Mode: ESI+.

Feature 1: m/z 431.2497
m/z 70.065|73 (C4H8N+),86.096|832 (C5H12N+),132.102|178 (C6H14NO2+),157.134|999 (C8H17N2O+),185.128|198 (C9H17N2O2+),187.107|62 (C8H15N2O3+),201.123|227 (C9H17N2O3+),205.097|52 (C11H13N2O2+),212.092|95 (C10H14NO4+),229.118|134 (C10H17N2O4+),247.128|185 (C10H19N2O5+),300.155|42 (C13H22N3O5+)
Interpretation: C19H35N4O7+; most likely C19H34N4O7 as [M+H]+. No structure assigned. Likely class: Polypeptides. Estimated probability 0.97. Elutes at 197 s.

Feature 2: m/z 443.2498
m/z 70.065|679 (C4H8N+),86.096|296 (C5H12N+),185.092|284 (C8H13N2O3+),201.123|158 (C9H17N2O3+),213.087|999 (C9H13N2O4+),214.090|49,229.118|59 (C10H17N2O4+),231.170|80 (C11H23N2O3+),326.171|69 (C15H24N3O5+)
Interpretation: C20H35N4O7+; most likely C20H34N4O7 as [M+H]+. No structure assigned. Likely class: Polypeptides. Estimated probability 1.00. Elutes at 179 s.
Ranked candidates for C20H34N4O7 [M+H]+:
- CC(C)CC(NC(=O)C(CC(=O)O)NC(=O)C1CCCN1)C(=O)NC(C(=O)O)C(C)C (in silico): 6%
- CCC(C)C(NC(=O)C(CC(=O)O)NC(=O)C1CCCN1)C(=O)NC(C(=O)O)C(C)C (in silico): 4%
- not listed: 90%

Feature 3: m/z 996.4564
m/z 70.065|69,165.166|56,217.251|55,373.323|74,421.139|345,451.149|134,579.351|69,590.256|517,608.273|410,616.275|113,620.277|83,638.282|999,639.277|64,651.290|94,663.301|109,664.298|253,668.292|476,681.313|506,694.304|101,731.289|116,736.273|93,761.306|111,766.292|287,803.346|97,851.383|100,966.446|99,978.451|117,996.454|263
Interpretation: No annotation. Elutes at 226 s.

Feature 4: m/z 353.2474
m/z 81.070|117 (C6H9+),93.070|31 (C7H9+),95.085|112 (C7H11+),101.059|33 (C5H9O2+),105.069|87 (C8H9+),107.086|30 (C8H11+),121.101|29 (C9H13+),131.086|82 (C10H11+),143.085|35 (C11H11+),145.101|88 (C11H13+),157.101|141 (C12H13+),159.117|101 (C12H15+),171.117|51 (C13H15+),183.117|95 (C14H15+),185.133|36 (C14H17+),197.132|112 (C15H17+),199.148|39 (C15H19+),211.148|135 (C16H19+),213.163|32 (C16H21+),223.148|30 (C17H19+),225.164|88 (C17H21+),235.148|33 (C18H19+),239.180|31 (C18H23+),245.154|42 (C16H21O2+),248.901|50,251.179|29 (C19H23+),252.188|30 (C19H24+•),253.158|37 (C18H21O+),266.911|43,271.168|35 (C18H23O2+),285.184|47 (C19H25O2+),288.927|34,307.242|29 (C23H31+),317.226|85 (C24H29+),335.236|203 (C24H31O+),353.247|999 (C24H33O2+ (precursor))
Interpretation: Ion formula C24H33O2+; adduct and structure open. Likely class: Steroids and steroid derivatives. May be an in-source fragment. Estimated probability 0.99. Elutes at 263 s.

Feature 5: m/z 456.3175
m/z 70.065|303 (C4H8N+),84.081|42 (C5H10N+),129.102|327 (C6H13N2O+),229.154|999 (C11H21N2O3+),230.158|40
Interpretation: Ion formula C22H42N5O5+; adduct and structure open. Likely class: Carboxylic acids and derivatives. Estimated probability 0.99. Elutes at 182 s.

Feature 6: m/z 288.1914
m/z 72.081|199 (C4H10N+),86.096|357 (C5H12N+),118.086|95 (C5H12NO2+),143.118|999 (C7H15N2O+),171.113|88 (C8H15N2O2+)
Interpretation: C13H26N3O4+; most likely C13H25N3O4 as [M+H]+. No structure assigned. Estimated probability 1.00. Elutes at 177 s.
Ranked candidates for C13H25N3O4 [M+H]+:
- Gly-Ile-Val, CCC(C)C(NC(=O)CN)C(=O)NC(C(=O)O)C(C)C: 23%
- Gly-Leu-Val, CC(C)CC(NC(=O)CN)C(=O)NC(C(=O)O)C(C)C: 7%
- not listed: 70%

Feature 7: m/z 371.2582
m/z 95.085|52 (C7H11+),101.060|50 (C5H9O2+),129.055|86 (C6H9O3+),197.133|53 (C15H17+),211.148|46 (C16H19+),252.187|51,335.238|42,353.247|999 (C24H33O2+),354.249|118,371.258|319 (C24H35O3+ (precursor))
Interpretation: Ion formula C24H35O3+; adduct and structure open. Likely class: Steroids and steroid derivatives. Estimated probability 0.99. Elutes at 268 s.

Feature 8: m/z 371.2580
m/z 91.058|56,95.973|60,101.060|132 (C5H9O2+),111.043|115 (C6H7O2+),129.055|84 (C6H9O3+),147.065|65,157.101|62 (C12H13+),197.133|89 (C15H17+),211.148|102 (C16H19+),225.164|146 (C17H21+),317.227|88,335.235|267,353.247|999 (C24H33O2+),371.259|460 (C24H35O3+ (precursor))
Interpretation: Ion formula C24H35O3+; adduct and structure open. Likely class: Steroids and steroid derivatives. Estimated probability 1.00. Elutes at 261 s.

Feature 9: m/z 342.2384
m/z 70.065|999 (C4H8N+),86.096|357 (C5H12N+),183.149|602 (C10H19N2O+),211.144|147 (C11H19N2O2+),229.154|936 (C11H21N2O3+),230.158|43,245.185|45
Interpretation: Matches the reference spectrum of diprotin A. Formula C17H31N3O4, ion [M+H]+, structure CCC(C)C(N)C(=O)N1CCCC1C(=O)NC(C(=O)O)C(C)CC. No standard was run, so an isomer is possible. Compound class: Carboxylic acids and derivatives. Elutes at 199 s.

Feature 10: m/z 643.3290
m/z 70.065|424 (C4H8N+),86.096|452 (C5H12N+),132.102|83 (C6H14NO2+),171.113|67 (C8H15N2O2+),173.056|66 (C6H9N2O4+),183.149|42 (C10H19N2O+),209.092|56 (C10H13N2O3+),227.103|43 (C10H15N2O4+),229.154|999 (C11H21N2O3+),230.159|44,245.077|83,286.139|268 (C12H20N3O5+),302.099|71 (C11H16N3O7+),387.187|56 (C16H27N4O7+)
Interpretation: C28H47N6O11+; most likely C28H46N6O11 as [M+H]+. No structure assigned. Likely class: Polypeptides. Estimated probability 0.94. Elutes at 189 s.

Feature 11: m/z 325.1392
m/z 69.070|14 (C5H9+),70.065|28 (C4H8N+),80.050|14 (C5H6N+),86.096|66 (C5H12N+),94.065|14 (C6H8N+),96.081|10 (C6H10N+),106.065|32 (C7H8N+),108.081|9 (C7H10N+),121.076|12 (C7H9N2+),122.084|12,124.039|33 (C6H6NO2+),132.044|25 (C8H6NO+),133.076|20 (C8H9N2+),138.055|11 (C7H8NO2+),140.069|10,150.055|72 (C8H8NO2+),166.049|9 (C8H8NO3+),166.074|16,174.128|9 (C12H16N+),189.138|23 (C12H17N2+),191.154|46 (C12H19N2+),194.045|43 (C9H8NO4+),205.133|15 (C12H17N2O+),207.149|173 (C12H19N2O+),225.121|36,233.128|33 (C13H17N2O2+),235.144|146 (C13H19N2O2+),236.147|10,237.159|14 (C13H21N2O2+),251.139|12 (C13H19N2O3+),264.122|9,279.134|95 (C14H19N2O4+),280.138|9,281.149|106 (C14H21N2O4+),282.153|9,325.139|999 (C15H21N2O6+ (precursor))
Interpretation: C15H21N2O6+; most likely C15H20N2O6 as [M+H]+. No structure assigned. Likely class: Carboxylic acids and derivatives. Estimated probability 0.97. Elutes at 178 s.
Ranked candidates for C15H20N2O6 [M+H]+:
- CCC(C)C(N=CC=C1C=C(C(=O)O)NC(C(=O)O)C1)C(=O)O: 24%
- CC(C)CC(N=CC=C1C=C(C(=O)O)NC(C(=O)O)C1)C(=O)O: 16%
- CCCCC(N=CC=C1C=C(C(=O)O)NC(C(=O)O)C1)C(=O)O: 5%
- not listed: 55%

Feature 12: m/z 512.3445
m/z 70.065|500 (C4H8N+),86.096|454 (C5H12N+),143.118|120 (C7H15N2O+),171.113|119 (C8H15N2O2+),229.155|999 (C11H21N2O3+)
Interpretation: Ion formula C25H46N5O6+; adduct and structure open. Estimated probability 0.99. Elutes at 236 s.

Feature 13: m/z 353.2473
m/z 83.085|76 (C6H11+),95.085|51 (C7H11+),99.044|59 (C5H7O2+),101.059|68 (C5H9O2+),107.086|59 (C8H11+),129.070|158 (C10H9+),143.085|72 (C11H11+),145.101|86 (C11H13+),147.117|73 (C11H15+),155.086|29 (C12H11+),157.101|88 (C12H13+),159.117|63 (C12H15+),169.101|47 (C13H13+),171.117|59 (C13H15+),183.117|56 (C14H15+),185.131|45,197.132|54 (C15H17+),209.131|60 (C16H17+),211.148|459 (C16H19+),225.164|81 (C17H21+),227.143|50 (C16H19O+),235.147|59 (C18H19+),239.180|30 (C18H23+),243.138|153 (C16H19O2+),245.153|57 (C16H21O2+),248.900|30,252.187|62 (C19H24+•),253.158|349 (C18H21O+),253.195|461 (C19H25+),271.169|328 (C18H23O2+),285.184|142 (C19H25O2+),288.928|49,297.184|124 (C20H25O2+),317.225|63 (C24H29+),335.237|258 (C24H31O+),353.247|999 (C24H33O2+ (precursor))
Interpretation: Ion formula C24H33O2+; adduct and structure open. Likely class: Steroids and steroid derivatives. Estimated probability 1.00. Elutes at 275 s.

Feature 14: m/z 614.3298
m/z 70.065|471 (C4H8N+),72.081|510 (C4H10N+),86.096|194 (C5H12N+),130.065|705 (C9H8N+),142.061|45 (C5H8N3O2+),159.092|131 (C10H11N2+),172.071|60 (C6H10N3O3+),212.101|42,215.139|975 (C10H19N2O3+),253.129|94,254.113|79 (C11H16N3O4+),271.139|221 (C11H19N4O4+),273.134|999 (C14H17N4O2+),283.117|132 (C14H19O6+),284.102|352 (C15H14N3O3+),301.130|486 (C15H17N4O3+),383.172|79 (C20H23N4O4+),400.198|274 (C20H26N5O4+)
Interpretation: C30H44N7O7+; most likely C30H43N7O7 as [M+H]+. No structure assigned. Likely class: Polypeptides. Estimated probability 0.99. Elutes at 219 s.
Ranked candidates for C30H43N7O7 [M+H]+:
- CC(C)C(NC(=O)C1CCCN1C(=O)C(NC(=O)C(Cc1c[nH]c2ccccc12)NC(=O)C(N)CC(N)=O)C(C)C)C(=O)O (in silico): 20%
- not listed: 80%

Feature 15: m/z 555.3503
m/z 70.065|378 (C4H8N+),72.081|100 (C4H10N+),86.096|531 (C5H12N+),157.097|52 (C7H13N2O2+),169.097|56 (C8H13N2O2+),171.112|49 (C8H15N2O2+),215.139|999 (C10H19N2O3+),225.160|69 (C12H21N2O2+),229.154|56 (C11H21N2O3+),242.150|59 (C11H20N3O3+),270.181|260 (C13H24N3O3+),286.176|54 (C13H24N3O4+),313.223|41 (C15H29N4O3+)
Interpretation: C26H47N6O7+; most likely C26H46N6O7 as [M+H]+. No structure assigned. Likely class: Polypeptides. Estimated probability 0.99. Elutes at 204 s.

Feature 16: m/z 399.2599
m/z 70.065|999 (C4H8N+),72.081|66 (C4H10N+),86.096|695 (C5H12N+),116.071|122 (C5H10NO2+),127.087|182 (C6H11N2O+),130.065|183,143.118|66 (C7H15N2O+),155.081|582 (C7H11N2O2+),171.113|99,183.149|68 (C10H19N2O+),229.155|939 (C11H21N2O3+),268.165|61 (C13H22N3O3+),286.177|181 (C13H24N3O4+)
Interpretation: Level 3: related to the [M+H]+ ion of diprotin A, CCC(C)C(N)C(=O)N1CCCC1C(=O)NC(C(=O)O)C(C)CC, with +C2H3NO (+57.0215 Da). Ion C19H35N4O5+, neutral C19H34N4O5. The scaffold is a hypothesis. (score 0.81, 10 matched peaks). Elutes at 202 s.

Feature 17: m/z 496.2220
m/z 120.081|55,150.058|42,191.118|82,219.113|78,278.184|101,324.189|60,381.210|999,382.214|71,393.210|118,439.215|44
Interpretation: Unknown. Elutes at 191 s.

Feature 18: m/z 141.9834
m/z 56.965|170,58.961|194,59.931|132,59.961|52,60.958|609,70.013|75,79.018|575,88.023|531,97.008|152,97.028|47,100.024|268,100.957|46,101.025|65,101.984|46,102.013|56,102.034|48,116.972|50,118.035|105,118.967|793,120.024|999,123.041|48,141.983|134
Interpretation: Unassigned. Elutes at 233 s.

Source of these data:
Species named by the depositors: Mammalia
MS platform: Q Exactive
Preparation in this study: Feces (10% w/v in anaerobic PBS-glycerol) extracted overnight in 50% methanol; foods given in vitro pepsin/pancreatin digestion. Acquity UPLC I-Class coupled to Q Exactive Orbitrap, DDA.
Sample: extract: 50% methanol; method: LC-MS/MS, Q Exactive, DDA; material: in vitro digested food
Title: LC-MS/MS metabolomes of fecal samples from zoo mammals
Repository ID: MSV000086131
